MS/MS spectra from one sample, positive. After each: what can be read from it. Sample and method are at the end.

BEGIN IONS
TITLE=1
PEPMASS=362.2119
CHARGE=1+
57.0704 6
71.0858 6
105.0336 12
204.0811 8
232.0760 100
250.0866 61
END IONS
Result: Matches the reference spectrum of Octocrylene. Formula C24H27NO2, ion [M+H]+, structure c1cccc(C(=C(C#N)C(=O)OCC(CC)CCCC)c2ccccc2)c1. Compound class: Benzenoids / Benzene and substituted derivatives. RT 6.5 min.
Assigned peaks: 250.0866 C16H12NO2+; 232.0760 C16H10NO+; 204.0811 C15H10N+; 105.0336 C7H5O+; 71.0858 C5H11+; 57.0704 C4H9+

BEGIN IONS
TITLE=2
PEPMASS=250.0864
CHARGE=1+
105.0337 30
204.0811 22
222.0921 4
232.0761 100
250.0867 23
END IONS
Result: Ion formula C16H12NO2+; adduct and structure open. RT 6.5 min.
Assigned peaks: 250.0867 C16H12NO2+ (precursor); 232.0761 C16H10NO+ loss of H2O; 222.0921 C15H12NO+ loss of CO; 204.0811 C15H10N+ loss of CH2O2; 105.0337 C7H5O+

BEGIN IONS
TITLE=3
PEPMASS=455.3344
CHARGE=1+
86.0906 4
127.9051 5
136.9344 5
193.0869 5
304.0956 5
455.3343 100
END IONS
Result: No confident match or formula. RT 6.8 min.

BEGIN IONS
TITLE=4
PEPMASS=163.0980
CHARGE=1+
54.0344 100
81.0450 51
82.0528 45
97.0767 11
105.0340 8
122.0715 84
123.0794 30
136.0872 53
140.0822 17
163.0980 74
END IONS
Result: Ion formula C8H11N4+; adduct and structure open. RT 8.5 min.
Assigned peaks: 163.0980 C8H11N4+ (precursor); 136.0872 C7H10N3+ loss of HCN; 123.0794 C6H9N3+•; 122.0715 C6H8N3+ loss of C2H3N; 97.0767 C5H9N2+ loss of C3H2N2; 81.0450 C4H5N2+ loss of C4H6N2; 54.0344 C3H4N+

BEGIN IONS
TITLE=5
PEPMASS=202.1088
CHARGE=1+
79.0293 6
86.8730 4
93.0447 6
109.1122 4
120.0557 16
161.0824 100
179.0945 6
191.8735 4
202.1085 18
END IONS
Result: Ion formula C10H12N5+; adduct and structure open. RT 8.9 min.
Assigned peaks: 202.1085 C10H12N5+ (precursor); 161.0824 C8H9N4+ loss of C2H3N; 120.0557 C6H6N3+ loss of C4H6N2; 93.0447 C5H5N2+; 79.0293 C4H3N2+

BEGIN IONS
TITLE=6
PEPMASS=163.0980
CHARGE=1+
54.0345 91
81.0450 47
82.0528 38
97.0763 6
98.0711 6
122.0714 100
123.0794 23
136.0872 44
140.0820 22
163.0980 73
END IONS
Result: Ion formula C8H11N4+; adduct and structure open. RT 9.0 min.
Assigned peaks: 163.0980 C8H11N4+ (precursor); 136.0872 C7H10N3+ loss of HCN; 123.0794 C6H9N3+•; 122.0714 C6H8N3+ loss of C2H3N; 98.0711 C4H8N3+ loss of C4H3N; 97.0763 C5H9N2+ loss of C3H2N2; 81.0450 C4H5N2+ loss of C4H6N2; 54.0345 C3H4N+

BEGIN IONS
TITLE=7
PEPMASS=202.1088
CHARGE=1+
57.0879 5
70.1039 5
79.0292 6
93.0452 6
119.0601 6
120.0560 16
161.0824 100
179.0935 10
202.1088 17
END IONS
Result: Ion formula C10H12N5+; adduct and structure open. RT 9.7 min.
Assigned peaks: 202.1088 C10H12N5+ (precursor); 161.0824 C8H9N4+ loss of C2H3N; 120.0560 C6H6N3+ loss of C4H6N2; 119.0601 C7H7N2+ loss of C3H5N3; 93.0452 C5H5N2+; 79.0292 C4H3N2+

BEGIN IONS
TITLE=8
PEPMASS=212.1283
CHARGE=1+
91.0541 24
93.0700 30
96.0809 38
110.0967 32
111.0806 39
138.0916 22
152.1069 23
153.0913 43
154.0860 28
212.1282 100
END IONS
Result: Ion formula C11H18NO3+; adduct and structure open. RT 10.2 min.
Assigned peaks: 212.1282 C11H18NO3+ (precursor); 154.0860 C8H12NO2+ loss of C3H6O; 153.0913 C9H13O2+ loss of C2H5NO; 152.1069 C9H14NO+ loss of C2H4O2; 138.0916 C8H12NO+ loss of C3H6O2; 111.0806 C7H11O+; 110.0967 C7H12N+; 96.0809 C6H10N+; 93.0700 C7H9+; 91.0541 C7H7+

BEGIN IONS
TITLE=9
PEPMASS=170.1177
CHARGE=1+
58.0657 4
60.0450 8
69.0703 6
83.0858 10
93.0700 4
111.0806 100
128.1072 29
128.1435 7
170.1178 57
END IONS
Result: Ion formula C9H16NO2+; adduct and structure open. RT 10.2 min.
Assigned peaks: 170.1178 C9H16NO2+ (precursor); 128.1072 C7H14NO+ loss of C2H2O; 111.0806 C7H11O+ loss of C2H5NO; 93.0700 C7H9+ loss of C2H7NO2; 83.0858 C6H11+ loss of C3H5NO2; 69.0703 C5H9+; 60.0450 C2H6NO+

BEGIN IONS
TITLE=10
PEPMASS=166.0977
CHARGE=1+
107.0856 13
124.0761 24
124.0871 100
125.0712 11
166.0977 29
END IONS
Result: Ion formula C8H12N3O+; adduct and structure open. RT 10.2 min.
Assigned peaks: 166.0977 C8H12N3O+ (precursor); 125.0712 C6H9N2O+ loss of C2H3N; 124.0871 C6H10N3+ loss of C2H2O; 124.0761 C7H10NO+ loss of CH2N2

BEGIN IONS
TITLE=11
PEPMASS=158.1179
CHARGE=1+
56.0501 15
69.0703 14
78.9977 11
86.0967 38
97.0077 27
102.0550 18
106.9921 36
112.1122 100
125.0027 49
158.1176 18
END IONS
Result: Ion formula C8H16NO2+; adduct and structure open. Likely class: Carboxylic acids and derivatives. RT 10.2 min.
Chance of each structure for C8H15NO2 [M+H]+: 2-aminooct-5-enoic acid, CCC=CCCC(N)C(=O)O: 28%; 5-propylpyrrolidine-2-carboxylic acid, CCCC1CCC(C(=O)O)N1: 4%; not listed: 68%
Assigned peaks: 158.1176 C8H16NO2+ (precursor); 112.1122 C7H14N+ loss of CH2O2; 102.0550 C4H8NO2+ loss of C4H8; 86.0967 C5H12N+ loss of C3H4O2; 69.0703 C5H9+ loss of C3H7NO2; 56.0501 C3H6N+

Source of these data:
Species: Homo sapiens
Acquired on: Q Exactive
Material: skin swab
Title: Pharm vs Control Skin study
Accession: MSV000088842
